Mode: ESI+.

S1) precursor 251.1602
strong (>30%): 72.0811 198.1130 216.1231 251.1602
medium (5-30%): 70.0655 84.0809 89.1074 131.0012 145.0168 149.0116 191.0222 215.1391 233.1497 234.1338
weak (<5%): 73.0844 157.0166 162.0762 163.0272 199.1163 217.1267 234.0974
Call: Ion C10H23N2O5+, likely [M+H]+ of C10H22N2O5; structure open. Class: Organooxygen compounds. Eluted at 13 s.
Chance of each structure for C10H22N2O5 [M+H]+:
NCCCCNCC(=O)C(O)C(O)C(O)CO (in silico) (5%)
NCCCCNC1C(O)OC(CO)C(O)C1O (in silico) (4%)
NCCCCNCC1(O)OC(CO)C(O)C1O (in silico) (4%)
NCCCCNC(C=O)C(O)C(O)C(O)CO (in silico) (3%)
not listed (84%)
Annotated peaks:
m/z 70.0655 C4H8N+
m/z 72.0811 C4H10N+
m/z 84.0809 C5H10N+
m/z 89.1074 C4H13N2+
m/z 198.1130 C10H16NO3+ (2 H2O + NH3 lost)
m/z 215.1391 C10H19N2O3+ (2 H2O lost)
m/z 216.1231 C10H18NO4+ (H2O + NH3 lost)
m/z 233.1497 C10H21N2O4+ (H2O lost)
m/z 234.1338 C10H20NO5+ (NH3 lost)
m/z 251.1602 C10H23N2O5+ (precursor)

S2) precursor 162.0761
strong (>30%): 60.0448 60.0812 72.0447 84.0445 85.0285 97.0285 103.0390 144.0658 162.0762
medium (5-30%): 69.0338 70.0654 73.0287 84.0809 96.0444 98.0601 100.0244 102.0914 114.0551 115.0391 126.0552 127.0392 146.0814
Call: The ion is C6H12NO4+. Eluted at 13 s.
Annotated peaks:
m/z 60.0448 C2H6NO+
m/z 60.0812 C3H10N+
m/z 69.0338 C4H5O+ (C2H7NO3 lost)
m/z 70.0654 C4H8N+ (C2H4O4 lost)
m/z 72.0447 C3H6NO+ (C3H6O3 lost)
m/z 73.0287 C3H5O2+ (C3H7NO2 lost)
m/z 84.0445 C4H6NO+ (C2H6O3 lost)
m/z 84.0809 C5H10N+ (CH2O4 lost)
m/z 85.0285 C4H5O2+ (C2H7NO2 lost)
m/z 96.0444 C5H6NO+ (CH6O3 lost)
m/z 97.0285 C5H5O2+ (CH7NO2 lost)
m/z 98.0601 C5H8NO+ (CH2O2 + H2O lost)
m/z 103.0390 C4H7O3+ (C2H5NO lost)
m/z 114.0551 C5H8NO2+ (CH4O2 lost)
m/z 115.0391 C5H7O3+ (CH5NO lost)
m/z 126.0552 C6H8NO2+ (2 H2O lost)
m/z 127.0392 C6H7O3+ (H2O + NH3 lost)
m/z 144.0658 C6H10NO3+ (H2O lost)
m/z 162.0762 C6H12NO4+ (precursor)

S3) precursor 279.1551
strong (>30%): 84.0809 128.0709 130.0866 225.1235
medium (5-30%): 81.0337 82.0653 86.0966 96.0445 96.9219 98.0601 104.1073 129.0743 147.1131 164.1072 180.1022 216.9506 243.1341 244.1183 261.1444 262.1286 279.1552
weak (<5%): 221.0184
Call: Ion C11H23N2O6+, likely [M+H]+ of C11H22N2O6; structure open. Eluted at 13 s.
Chance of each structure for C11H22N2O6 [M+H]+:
NC(CCCCNCC(=O)C(O)C(O)CO)C(=O)O (40%)
NC(CCCCNCC1(O)OCC(O)C1O)C(=O)O (23%)
not listed (37%)
Annotated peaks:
m/z 81.0337 C5H5O+
m/z 82.0653 C5H8N+
m/z 84.0809 C5H10N+
m/z 86.0966 C5H12N+
m/z 96.0445 C5H6NO+
m/z 98.0601 C5H8NO+
m/z 104.1073 C5H14NO+
m/z 128.0709 C6H10NO2+
m/z 130.0866 C6H12NO2+
m/z 147.1131 C6H15N2O2+
m/z 164.1072 C10H14NO+
m/z 180.1022 C10H14NO2+ (CH9NO4 lost)
m/z 225.1235 C11H17N2O3+ (3 H2O lost)
m/z 243.1341 C11H19N2O4+ (2 H2O lost)
m/z 244.1183 C11H18NO5+ (H2O + NH3 lost)
m/z 261.1444 C11H21N2O5+ (H2O lost)
m/z 262.1286 C11H20NO6+ (NH3 lost)
m/z 279.1552 C11H23N2O6+ (precursor)

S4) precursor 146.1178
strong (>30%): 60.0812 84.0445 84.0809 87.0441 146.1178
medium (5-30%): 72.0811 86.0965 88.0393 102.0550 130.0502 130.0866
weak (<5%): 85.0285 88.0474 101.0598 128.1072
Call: The ion is C7H16NO2+. Eluted at 16 s.
Annotated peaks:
m/z 60.0812 C3H10N+ (C4H6O2 lost)
m/z 72.0811 C4H10N+ (C3H6O2 lost)
m/z 84.0445 C4H6NO+ (C3H10O lost)
m/z 84.0809 C5H10N+ (C2H6O2 lost)
m/z 86.0965 C5H12N+ (C2H4O2 lost)
m/z 87.0441 C4H7O2+ (C3H9N lost)
m/z 88.0393 C3H6NO2+ (C4H10 lost)
m/z 102.0550 C4H8NO2+ (C3H8 lost)
m/z 130.0866 C6H12NO2+ (CH4 lost)
m/z 146.1178 C7H16NO2+ (precursor)

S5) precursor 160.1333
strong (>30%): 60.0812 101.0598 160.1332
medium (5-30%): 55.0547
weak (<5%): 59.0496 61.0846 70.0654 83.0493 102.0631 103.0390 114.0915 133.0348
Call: The ion is C8H18NO2+. Eluted at 17 s.
Annotated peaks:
m/z 55.0547 C4H7+
m/z 60.0812 C3H10N+
m/z 70.0654 C4H8N+ (C4H10O2 lost)
m/z 83.0493 C5H7O+ (C3H11NO lost)
m/z 101.0598 C5H9O2+ (C3H9N lost)
m/z 160.1332 C8H18NO2+ (precursor)

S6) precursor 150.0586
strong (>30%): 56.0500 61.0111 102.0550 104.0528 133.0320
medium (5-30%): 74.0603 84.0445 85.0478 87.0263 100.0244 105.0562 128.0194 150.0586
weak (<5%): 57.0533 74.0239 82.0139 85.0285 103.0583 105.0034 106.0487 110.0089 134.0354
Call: Neutral formula C5H11NO2S ([M+H]+); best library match Methionine, SMILES CSCCC(N)C(=O)O. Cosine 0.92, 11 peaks. Eluted at 18 s.
Annotated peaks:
m/z 56.0500 C3H6N+ (C2H6O2S lost)
m/z 61.0111 C2H5S+ (C3H7NO2 lost)
m/z 74.0239 C2H4NO2+ (C3H8S lost)
m/z 74.0603 C3H8NO+ (C2H4OS lost)
m/z 84.0445 C4H6NO+ (CH6OS lost)
m/z 85.0285 C4H5O2+ (CH7NS lost)
m/z 87.0263 C4H7S+ (CH5NO2 lost)
m/z 102.0550 C4H8NO2+ (CH4S lost)
m/z 104.0528 C4H10NS+ (CH2O2 lost)
m/z 133.0320 C5H9O2S+ (NH3 lost)
m/z 150.0586 C5H12NO2S+ (precursor)

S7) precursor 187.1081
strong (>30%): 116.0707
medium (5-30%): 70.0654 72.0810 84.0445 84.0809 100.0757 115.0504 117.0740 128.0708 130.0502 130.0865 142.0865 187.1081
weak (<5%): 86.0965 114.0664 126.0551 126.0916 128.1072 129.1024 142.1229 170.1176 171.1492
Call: Ion C8H15N2O3+, likely [M+H]+ of C8H14N2O3; structure open. Class: Carboxylic acids and derivatives. Eluted at 18 s.
Chance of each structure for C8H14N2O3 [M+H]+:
Alanyl-proline, CC(N)C(=O)N1CCCC1C(=O)O (47%)
1-[2-(methylamino)acetyl]pyrrolidine-2-carboxylic acid, CNCC(=O)N1CCCC1C(=O)O (4%)
not listed (49%)
Annotated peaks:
m/z 70.0654 C4H8N+
m/z 72.0810 C4H10N+
m/z 84.0445 C4H6NO+
m/z 84.0809 C5H10N+
m/z 100.0757 C5H10NO+ (C3H5NO2 lost)
m/z 115.0504 C4H7N2O2+ (C4H8O lost)
m/z 116.0707 C5H10NO2+ (C3H5NO lost)
m/z 128.0708 C6H10NO2+ (C2H5NO lost)
m/z 130.0502 C5H8NO3+ (C3H7N lost)
m/z 130.0865 C6H12NO2+ (C2H3NO lost)
m/z 142.0865 C7H12NO2+ (CH3NO lost)
m/z 187.1081 C8H15N2O3+ (precursor)

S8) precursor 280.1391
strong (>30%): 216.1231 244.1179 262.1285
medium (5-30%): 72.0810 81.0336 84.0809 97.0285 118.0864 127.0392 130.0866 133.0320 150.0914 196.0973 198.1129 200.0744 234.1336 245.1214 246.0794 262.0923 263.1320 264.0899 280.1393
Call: Ion C11H22NO7+, likely [M+H]+ of C11H21NO7; structure open. Eluted at 18 s.
Chance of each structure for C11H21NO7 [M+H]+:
N-(1-Deoxy-1-fructosyl)valine, CC(C)C(NCC1(O)OC(CO)C(O)C1O)C(=O)O (15%)
CC(C)C(NCC(=O)C(O)C(O)C(O)CO)C(=O)O (8%)
N-(1-deoxy-fructopyranos-1-yl)-valine betaine, CC(C)C(NCC1(O)OCC(O)C(O)C1O)C(=O)O (7%)
not listed (70%)
Annotated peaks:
m/z 72.0810 C4H10N+
m/z 81.0336 C5H5O+
m/z 84.0809 C5H10N+
m/z 97.0285 C5H5O2+
m/z 118.0864 C5H12NO2+
m/z 127.0392 C6H7O3+
m/z 130.0866 C6H12NO2+
m/z 150.0914 C9H12NO+
m/z 196.0973 C10H14NO3+ (CH8O4 lost)
m/z 198.1129 C10H16NO3+ (CH6O4 lost)
m/z 216.1231 C10H18NO4+ (CH2O2 + H2O lost)
m/z 234.1336 C10H20NO5+ (CH2O2 lost)
m/z 244.1179 C11H18NO5+ (2 H2O lost)
m/z 262.1285 C11H20NO6+ (H2O lost)
m/z 280.1393 C11H22NO7+ (precursor)

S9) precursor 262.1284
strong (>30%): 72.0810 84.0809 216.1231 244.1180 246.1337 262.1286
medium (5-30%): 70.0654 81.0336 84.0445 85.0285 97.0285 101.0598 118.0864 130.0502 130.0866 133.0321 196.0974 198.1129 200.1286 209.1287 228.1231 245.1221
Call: The ion is C11H20NO6+. Eluted at 19 s.
Annotated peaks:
m/z 70.0654 C4H8N+
m/z 72.0810 C4H10N+
m/z 81.0336 C5H5O+
m/z 84.0445 C4H6NO+
m/z 84.0809 C5H10N+
m/z 85.0285 C4H5O2+
m/z 97.0285 C5H5O2+
m/z 101.0598 C5H9O2+
m/z 118.0864 C5H12NO2+
m/z 130.0502 C5H8NO3+
m/z 130.0866 C6H12NO2+
m/z 196.0974 C10H14NO3+ (CH6O3 lost)
m/z 198.1129 C10H16NO3+ (CH2O2 + H2O lost)
m/z 200.1286 C10H18NO3+ (CH2O3 lost)
m/z 216.1231 C10H18NO4+ (CH2O2 lost)
m/z 244.1180 C11H18NO5+ (H2O lost)
m/z 262.1286 C11H20NO6+ (precursor)

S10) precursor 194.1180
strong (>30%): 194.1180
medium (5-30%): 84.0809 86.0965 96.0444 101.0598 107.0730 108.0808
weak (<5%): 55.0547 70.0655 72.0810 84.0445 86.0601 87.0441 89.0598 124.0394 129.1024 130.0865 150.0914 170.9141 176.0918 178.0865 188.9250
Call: The ion is C11H16NO2+. Eluted at 19 s.
Annotated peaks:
m/z 55.0547 C4H7+
m/z 70.0655 C4H8N+
m/z 72.0810 C4H10N+
m/z 84.0445 C4H6NO+
m/z 84.0809 C5H10N+
m/z 86.0601 C4H8NO+
m/z 86.0965 C5H12N+
m/z 87.0441 C4H7O2+
m/z 96.0444 C5H6NO+ (C6H10O lost)
m/z 101.0598 C5H9O2+ (C6H7N lost)
m/z 107.0730 C7H9N+•
m/z 108.0808 C7H10N+ (C4H6O2 lost)
m/z 124.0394 C6H6NO2+ (C5H10 lost)
m/z 130.0865 C6H12NO2+ (C5H4 lost)
m/z 150.0914 C9H12NO+ (C2H4O lost)
m/z 178.0865 C10H12NO2+ (CH4 lost)
m/z 194.1180 C11H16NO2+ (precursor)

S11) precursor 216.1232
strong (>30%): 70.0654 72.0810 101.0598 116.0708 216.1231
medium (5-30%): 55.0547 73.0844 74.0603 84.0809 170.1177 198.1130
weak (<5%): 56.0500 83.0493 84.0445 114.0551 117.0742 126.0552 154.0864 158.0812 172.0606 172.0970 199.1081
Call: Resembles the [M+H]+ spectrum of H-thr-pro-oh (CC(O)C(N)C(=O)N1CCCC1C(=O)O, m/z 217.1183); the precursor differs by +CH -N. Formula C10H17NO4, [M+H]+. The scaffold is a hypothesis. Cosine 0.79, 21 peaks. May be an in-source fragment of S8. Eluted at 19 s.
Annotated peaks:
m/z 55.0547 C4H7+
m/z 56.0500 C3H6N+
m/z 70.0654 C4H8N+
m/z 72.0810 C4H10N+
m/z 74.0603 C3H8NO+
m/z 83.0493 C5H7O+
m/z 84.0445 C4H6NO+
m/z 84.0809 C5H10N+
m/z 101.0598 C5H9O2+
m/z 114.0551 C5H8NO2+
m/z 116.0708 C5H10NO2+
m/z 126.0552 C6H8NO2+ (C4H10O2 lost)
m/z 154.0864 C8H12NO2+ (C2H6O2 lost)
m/z 158.0812 C7H12NO3+ (C3H6O lost)
m/z 170.1177 C9H16NO2+ (CH2O2 lost)
m/z 172.0606 C7H10NO4+ (C3H8 lost)
m/z 172.0970 C8H14NO3+ (C2H4O lost)
m/z 198.1130 C10H16NO3+ (H2O lost)
m/z 216.1231 C10H18NO4+ (precursor)

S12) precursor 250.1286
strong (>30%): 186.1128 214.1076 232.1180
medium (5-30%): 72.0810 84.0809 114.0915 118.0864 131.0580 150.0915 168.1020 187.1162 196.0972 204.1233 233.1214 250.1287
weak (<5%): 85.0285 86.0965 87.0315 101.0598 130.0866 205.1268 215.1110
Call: Ion C10H20NO6+, likely [M+H]+ of C10H19NO6; structure open. Eluted at 19 s.
Chance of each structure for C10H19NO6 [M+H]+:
CC(C)C(NCC1(O)OCC(O)C1O)C(=O)O (in silico) (14%)
CC(C)C(NCC(=O)C(O)C(O)CO)C(=O)O (13%)
O=C(O)CCCCNCC1(O)OCC(O)C1O (4%)
not listed (69%)
Annotated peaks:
m/z 72.0810 C4H10N+
m/z 84.0809 C5H10N+
m/z 114.0915 C6H12NO+
m/z 118.0864 C5H12NO2+
m/z 130.0866 C6H12NO2+
m/z 150.0915 C9H12NO+
m/z 168.1020 C9H14NO2+ (CH6O4 lost)
m/z 186.1128 C9H16NO3+ (CH2O2 + H2O lost)
m/z 196.0972 C10H14NO3+ (3 H2O lost)
m/z 204.1233 C9H18NO4+ (CH2O2 lost)
m/z 214.1076 C10H16NO4+ (2 H2O lost)
m/z 232.1180 C10H18NO5+ (H2O lost)
m/z 250.1287 C10H20NO6+ (precursor)

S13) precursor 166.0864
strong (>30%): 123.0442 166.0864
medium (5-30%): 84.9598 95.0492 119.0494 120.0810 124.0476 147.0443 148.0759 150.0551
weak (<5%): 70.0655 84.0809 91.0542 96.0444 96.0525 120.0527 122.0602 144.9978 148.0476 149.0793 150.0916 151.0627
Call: The ion is C9H12NO2+. Eluted at 20 s.
Annotated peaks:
m/z 70.0655 C4H8N+ (C5H4O2 lost)
m/z 84.0809 C5H10N+ (C4H2O2 lost)
m/z 91.0542 C7H7+ (C2H5NO2 lost)
m/z 95.0492 C6H7O+ (C3H5NO lost)
m/z 96.0444 C5H6NO+ (C4H6O lost)
m/z 119.0494 C8H7O+ (CH5NO lost)
m/z 120.0810 C8H10N+ (CH2O2 lost)
m/z 122.0602 C7H8NO+ (C2H4O lost)
m/z 123.0442 C7H7O2+ (C2H5N lost)
m/z 148.0759 C9H10NO+ (H2O lost)
m/z 150.0551 C8H8NO2+ (CH4 lost)
m/z 166.0864 C9H12NO2+ (precursor)

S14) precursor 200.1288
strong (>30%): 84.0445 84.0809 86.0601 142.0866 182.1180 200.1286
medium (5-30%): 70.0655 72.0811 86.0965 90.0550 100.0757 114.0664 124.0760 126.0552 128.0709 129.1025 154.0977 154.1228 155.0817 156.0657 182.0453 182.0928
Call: The ion is C10H18NO3+. Eluted at 21 s.
Annotated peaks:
m/z 70.0655 C4H8N+
m/z 72.0811 C4H10N+
m/z 84.0445 C4H6NO+
m/z 84.0809 C5H10N+
m/z 86.0601 C4H8NO+
m/z 86.0965 C5H12N+
m/z 90.0550 C3H8NO2+
m/z 100.0757 C5H10NO+
m/z 124.0760 C7H10NO+ (C3H8O2 lost)
m/z 126.0552 C6H8NO2+ (C4H10O lost)
m/z 128.0709 C6H10NO2+ (C4H8O lost)
m/z 142.0866 C7H12NO2+ (C3H6O lost)
m/z 154.1228 C9H16NO+ (CH2O2 lost)
m/z 156.0657 C7H10NO3+ (C3H8 lost)
m/z 182.1180 C10H16NO2+ (H2O lost)
m/z 200.1286 C10H18NO3+ (precursor)

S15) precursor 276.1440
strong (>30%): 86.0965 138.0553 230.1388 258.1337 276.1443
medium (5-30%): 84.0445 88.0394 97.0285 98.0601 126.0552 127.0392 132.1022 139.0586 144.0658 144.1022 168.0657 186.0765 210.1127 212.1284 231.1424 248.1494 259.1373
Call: The ion is C12H22NO6+. Eluted at 21 s.
Chance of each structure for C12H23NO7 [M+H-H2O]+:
CC(C)CC(NC(C=O)C(O)C(O)C(O)CO)C(=O)O (25%)
CC(C)CC(NCC(=O)C(O)C(O)C(O)CO)C(=O)O (6%)
not listed (69%)
Annotated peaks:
m/z 84.0445 C4H6NO+
m/z 86.0965 C5H12N+
m/z 88.0394 C3H6NO2+
m/z 97.0285 C5H5O2+
m/z 98.0601 C5H8NO+
m/z 126.0552 C6H8NO2+
m/z 127.0392 C6H7O3+
m/z 132.1022 C6H14NO2+
m/z 138.0553 C7H8NO2+
m/z 144.0658 C6H10NO3+
m/z 144.1022 C7H14NO2+
m/z 186.0765 C8H12NO4+ (C4H10O2 lost)
m/z 210.1127 C11H16NO3+ (CH6O3 lost)
m/z 212.1284 C11H18NO3+ (CH2O2 + H2O lost)
m/z 230.1388 C11H20NO4+ (CH2O2 lost)
m/z 248.1494 C11H22NO5+ (CO lost)
m/z 258.1337 C12H20NO5+ (H2O lost)
m/z 276.1443 C12H22NO6+ (precursor)

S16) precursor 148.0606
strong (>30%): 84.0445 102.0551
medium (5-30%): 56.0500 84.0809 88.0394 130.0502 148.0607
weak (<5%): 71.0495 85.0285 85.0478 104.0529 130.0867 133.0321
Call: glutamic acid, C5H9NO4, [M+H]+, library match (level 2). SMILES NC(CCC(=O)O)C(=O)O Regioisomers cannot be ruled out by MS2. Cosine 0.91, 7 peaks. Eluted at 22 s.
Annotated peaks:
m/z 56.0500 C3H6N+ (C2H4O4 lost)
m/z 84.0445 C4H6NO+ (CH2O2 + H2O lost)
m/z 85.0285 C4H5O2+ (CH5NO2 lost)
m/z 102.0551 C4H8NO2+ (CH2O2 lost)
m/z 130.0502 C5H8NO3+ (H2O lost)
m/z 148.0607 C5H10NO4+ (precursor)

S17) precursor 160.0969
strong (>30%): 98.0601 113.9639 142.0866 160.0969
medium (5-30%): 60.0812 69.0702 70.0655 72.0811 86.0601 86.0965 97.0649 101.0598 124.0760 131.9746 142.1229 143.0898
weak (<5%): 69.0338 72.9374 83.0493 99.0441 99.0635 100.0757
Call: Ion C7H14NO3+, likely [M+H]+ of C7H13NO3; structure open. Eluted at 23 s.
Chance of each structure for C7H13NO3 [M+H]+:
1-(2,3-dihydroxypropyl)pyrrolidin-2-one, O=C1CCCN1CC(O)CO (in silico) (19%)
not listed (81%)
Annotated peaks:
m/z 60.0812 C3H10N+
m/z 69.0702 C5H9+ (C2H5NO3 lost)
m/z 70.0655 C4H8N+ (C3H6O3 lost)
m/z 72.0811 C4H10N+ (C3H4O3 lost)
m/z 86.0601 C4H8NO+ (C3H6O2 lost)
m/z 86.0965 C5H12N+ (C2H2O3 lost)
m/z 97.0649 C6H9O+ (CH5NO2 lost)
m/z 98.0601 C5H8NO+ (C2H6O2 lost)
m/z 101.0598 C5H9O2+ (C2H5NO lost)
m/z 124.0760 C7H10NO+ (2 H2O lost)
m/z 142.0866 C7H12NO2+ (H2O lost)
m/z 160.0969 C7H14NO3+ (precursor)

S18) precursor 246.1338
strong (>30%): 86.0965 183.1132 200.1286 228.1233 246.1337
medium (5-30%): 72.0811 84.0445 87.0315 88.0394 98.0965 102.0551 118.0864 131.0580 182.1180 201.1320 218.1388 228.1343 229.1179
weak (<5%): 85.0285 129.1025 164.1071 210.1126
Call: The ion is C11H20NO5+. Eluted at 23 s.
Annotated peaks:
m/z 72.0811 C4H10N+
m/z 84.0445 C4H6NO+
m/z 85.0285 C4H5O2+
m/z 86.0965 C5H12N+
m/z 88.0394 C3H6NO2+
m/z 98.0965 C6H12N+
m/z 102.0551 C4H8NO2+
m/z 118.0864 C5H12NO2+
m/z 164.1071 C10H14NO+ (CH6O4 lost)
m/z 182.1180 C10H16NO2+ (CH2O2 + H2O lost)
m/z 200.1286 C10H18NO3+ (CH2O2 lost)
m/z 210.1126 C11H16NO3+ (2 H2O lost)
m/z 218.1388 C10H20NO4+ (CO lost)
m/z 228.1233 C11H18NO4+ (H2O lost)
m/z 246.1337 C11H20NO5+ (precursor)

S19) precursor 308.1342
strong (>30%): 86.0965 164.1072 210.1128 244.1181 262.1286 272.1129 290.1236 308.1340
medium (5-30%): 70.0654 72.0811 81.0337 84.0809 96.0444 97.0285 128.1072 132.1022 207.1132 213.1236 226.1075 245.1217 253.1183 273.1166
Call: Ion C12H22NO8+, likely [M+H]+ of C12H21NO8; structure open. Eluted at 23 s.
Chance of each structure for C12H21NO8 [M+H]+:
CC(C)CC(NC(=O)C1OC(O)C(O)C(O)C1O)C(=O)O (in silico) (14%)
CCC(C)C(NC(=O)C1OC(O)C(O)C(O)C1O)C(=O)O (in silico) (3%)
not listed (83%)
Annotated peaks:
m/z 70.0654 C4H8N+
m/z 72.0811 C4H10N+
m/z 81.0337 C5H5O+
m/z 84.0809 C5H10N+
m/z 86.0965 C5H12N+
m/z 96.0444 C5H6NO+
m/z 97.0285 C5H5O2+
m/z 128.1072 C7H14NO+
m/z 132.1022 C6H14NO2+
m/z 164.1072 C10H14NO+
m/z 210.1128 C11H16NO3+ (CH6O5 lost)
m/z 226.1075 C11H16NO4+ (CH6O4 lost)
m/z 244.1181 C11H18NO5+ (CH2O2 + H2O lost)
m/z 262.1286 C11H20NO6+ (CH2O2 lost)
m/z 272.1129 C12H18NO6+ (2 H2O lost)
m/z 290.1236 C12H20NO7+ (H2O lost)
m/z 308.1340 C12H22NO8+ (precursor)

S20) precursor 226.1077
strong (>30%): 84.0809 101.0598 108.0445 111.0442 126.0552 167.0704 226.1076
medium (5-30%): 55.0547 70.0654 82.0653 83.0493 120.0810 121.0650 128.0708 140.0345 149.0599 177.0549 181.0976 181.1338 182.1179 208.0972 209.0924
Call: The ion is C11H16NO4+. Eluted at 24 s.
Annotated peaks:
m/z 55.0547 C4H7+
m/z 70.0654 C4H8N+
m/z 82.0653 C5H8N+
m/z 83.0493 C5H7O+
m/z 84.0809 C5H10N+
m/z 101.0598 C5H9O2+
m/z 108.0445 C6H6NO+
m/z 111.0442 C6H7O2+
m/z 120.0810 C8H10N+
m/z 121.0650 C8H9O+
m/z 126.0552 C6H8NO2+
m/z 128.0708 C6H10NO2+ (C5H6O2 lost)
m/z 140.0345 C6H6NO3+ (C5H10O lost)
m/z 149.0599 C9H9O2+ (C2H7NO2 lost)
m/z 167.0704 C9H11O3+ (C2H5NO lost)
m/z 177.0549 C10H9O3+ (CH7NO lost)
m/z 182.1179 C10H16NO2+ (CO2 lost)
m/z 208.0972 C11H14NO3+ (H2O lost)
m/z 226.1076 C11H16NO4+ (precursor)

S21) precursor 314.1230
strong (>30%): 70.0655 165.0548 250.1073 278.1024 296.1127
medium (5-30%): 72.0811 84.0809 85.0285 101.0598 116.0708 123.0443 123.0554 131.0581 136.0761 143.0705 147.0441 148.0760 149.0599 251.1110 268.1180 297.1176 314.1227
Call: Ion C14H20NO7+, likely [M+H]+ of C14H19NO7; structure open. Eluted at 25 s.
Chance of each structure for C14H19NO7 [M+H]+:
O=C(O)C(Cc1ccc(O)cc1)NCC1(O)OCC(O)C1O (in silico) (17%)
not listed (83%)
Annotated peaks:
m/z 70.0655 C4H8N+
m/z 72.0811 C4H10N+
m/z 84.0809 C5H10N+
m/z 85.0285 C4H5O2+
m/z 101.0598 C5H9O2+
m/z 116.0708 C5H10NO2+
m/z 123.0443 C7H7O2+
m/z 136.0761 C8H10NO+
m/z 143.0705 C7H11O3+
m/z 147.0441 C9H7O2+
m/z 148.0760 C9H10NO+
m/z 149.0599 C9H9O2+
m/z 165.0548 C9H9O3+
m/z 250.1073 C13H16NO4+ (CH2O2 + H2O lost)
m/z 268.1180 C13H18NO5+ (CH2O2 lost)
m/z 278.1024 C14H16NO5+ (2 H2O lost)
m/z 296.1127 C14H18NO6+ (H2O lost)
m/z 314.1227 C14H20NO7+ (precursor)

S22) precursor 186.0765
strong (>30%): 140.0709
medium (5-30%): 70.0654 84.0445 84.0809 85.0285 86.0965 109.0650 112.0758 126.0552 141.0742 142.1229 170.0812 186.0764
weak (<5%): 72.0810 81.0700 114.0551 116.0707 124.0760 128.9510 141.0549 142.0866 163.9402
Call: The ion is C8H12NO4+. Eluted at 25 s.
Chance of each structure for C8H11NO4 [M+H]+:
1-(2-oxopropanoyl)pyrrolidine-2-carboxylic acid, CC(=O)C(=O)N1CCCC1C(=O)O (23%)
not listed (77%)
Annotated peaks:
m/z 70.0654 C4H8N+
m/z 81.0700 C6H9+
m/z 84.0445 C4H6NO+
m/z 84.0809 C5H10N+
m/z 85.0285 C4H5O2+
m/z 86.0965 C5H12N+ (C3O4 lost)
m/z 109.0650 C7H9O+ (CH3NO3 lost)
m/z 112.0758 C6H10NO+ (C2H2O3 lost)
m/z 126.0552 C6H8NO2+ (C2H4O2 lost)
m/z 140.0709 C7H10NO2+ (CH2O2 lost)
m/z 141.0549 C7H9O3+ (CH3NO lost)
m/z 186.0764 C8H12NO4+ (precursor)

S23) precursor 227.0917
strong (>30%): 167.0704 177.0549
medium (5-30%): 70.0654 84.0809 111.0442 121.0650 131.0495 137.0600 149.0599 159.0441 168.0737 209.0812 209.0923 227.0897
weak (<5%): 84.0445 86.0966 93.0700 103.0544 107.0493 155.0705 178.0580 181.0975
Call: Ion C11H15O5+, likely [M+H]+ of C11H14O5; structure open. Eluted at 27 s.
Annotated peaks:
m/z 111.0442 C6H7O2+
m/z 121.0650 C8H9O+
m/z 131.0495 C9H7O+ (C2H8O4 lost)
m/z 137.0600 C8H9O2+ (C3H6O3 lost)
m/z 149.0599 C9H9O2+ (C2H6O3 lost)
m/z 159.0441 C10H7O2+ (CH8O3 lost)
m/z 167.0704 C9H11O3+ (C2H4O2 lost)
m/z 177.0549 C10H9O3+ (CH6O2 lost)
m/z 209.0812 C11H13O4+ (H2O lost)
m/z 227.0897 C11H15O5+ (precursor)

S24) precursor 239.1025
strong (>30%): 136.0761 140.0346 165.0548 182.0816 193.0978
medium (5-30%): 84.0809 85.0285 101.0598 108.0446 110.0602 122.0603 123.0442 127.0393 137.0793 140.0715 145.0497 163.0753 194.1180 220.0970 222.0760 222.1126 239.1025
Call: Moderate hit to Gly-Tyr, NCC(O)=NC(Cc1ccc(O)cc1)C(=O)O; C11H14N2O4 as [M+H]+. The formula is firmer than the structure. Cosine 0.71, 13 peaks. Eluted at 27 s.
Annotated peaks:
m/z 84.0809 C5H10N+
m/z 123.0442 C7H7O2+
m/z 136.0761 C8H10NO+
m/z 140.0346 C6H6NO3+ (C5H9NO lost)
m/z 140.0715 C7H10NO2+ (C4H5NO2 lost)
m/z 165.0548 C9H9O3+ (C2H6N2O lost)
m/z 182.0816 C9H12NO3+ (C2H3NO lost)
m/z 193.0978 C10H13N2O2+ (CH2O2 lost)
m/z 222.0760 C11H12NO4+ (NH3 lost)
m/z 239.1025 C11H15N2O4+ (precursor)

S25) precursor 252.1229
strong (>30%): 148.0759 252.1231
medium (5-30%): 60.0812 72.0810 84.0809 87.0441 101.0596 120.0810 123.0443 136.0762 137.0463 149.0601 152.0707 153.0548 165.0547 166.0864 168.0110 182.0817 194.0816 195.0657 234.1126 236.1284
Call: Ion C13H18NO4+, likely [M+H]+ of C13H17NO4; structure open. Eluted at 28 s.
Annotated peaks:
m/z 60.0812 C3H10N+
m/z 72.0810 C4H10N+
m/z 84.0809 C5H10N+
m/z 87.0441 C4H7O2+
m/z 101.0596 C5H9O2+
m/z 120.0810 C8H10N+
m/z 123.0443 C7H7O2+
m/z 136.0762 C8H10NO+
m/z 148.0759 C9H10NO+
m/z 149.0601 C9H9O2+
m/z 152.0707 C8H10NO2+
m/z 153.0548 C8H9O3+ (C5H9NO lost)
m/z 165.0547 C9H9O3+ (C4H9NO lost)
m/z 166.0864 C9H12NO2+ (C4H6O2 lost)
m/z 182.0817 C9H12NO3+ (C4H6O lost)
m/z 194.0816 C10H12NO3+ (C3H6O lost)
m/z 195.0657 C10H11O4+ (C3H7N lost)
m/z 234.1126 C13H16NO3+ (H2O lost)
m/z 252.1231 C13H18NO4+ (precursor)

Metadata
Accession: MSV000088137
